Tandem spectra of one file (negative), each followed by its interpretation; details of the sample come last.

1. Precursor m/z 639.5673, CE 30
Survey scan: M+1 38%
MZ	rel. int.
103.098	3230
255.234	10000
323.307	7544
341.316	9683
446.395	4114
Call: Not annotated. Retention time: 848 s.

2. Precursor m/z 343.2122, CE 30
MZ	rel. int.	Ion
59.014	10000	C2H3O2-
103.048	1683
113.061	3835	C6H9O2-
139.076	2029	C8H11O2-
283.261	2108
334.726	1836
337.284	1770
Call: The ion is C18H31O6-. Confidence 0.98. Retention time: 848 s.

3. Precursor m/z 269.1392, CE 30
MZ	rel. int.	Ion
59.004	8551
59.008	8099
59.014	8634	C2H3O2-
72.993	10000	C2HO3-
99.045	8606	C5H7O2-
Call: The ion is C14H21O5-. Confidence 0.90. Retention time: 847 s.

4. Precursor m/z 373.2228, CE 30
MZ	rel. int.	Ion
59.014	10000	C2H3O2-
87.009	2399	C3H3O3-
118.969	1289
294.355	1495
313.163	1558
Call: The ion is C19H33O7-. Confidence 0.91. Retention time: 848 s.

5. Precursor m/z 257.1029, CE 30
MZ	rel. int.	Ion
57.035	3845	C3H5O-
87.009	6932	C3H3O3-
137.061	3951	C8H9O2-
153.092	8037	C9H13O2-
257.103	10000	C12H17O6- (precursor)
Call: The ion is C12H17O6-. Confidence 0.97. Retention time: 849 s.

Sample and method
Source: Caenorhabditis elegans
MS platform: Thermo Orbitrap ID-X Tribrid
Preparation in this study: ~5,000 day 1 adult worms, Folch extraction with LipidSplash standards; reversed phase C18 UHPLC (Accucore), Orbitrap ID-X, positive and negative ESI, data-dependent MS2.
Genotype: osm-8(dr170) mutant
Material: whole worms (day 1 adults)
Method: negative mode lipidomics, C18
Medium: NGM plates with OP50, 51 mM NaCl
Time: day 1 adult
Title: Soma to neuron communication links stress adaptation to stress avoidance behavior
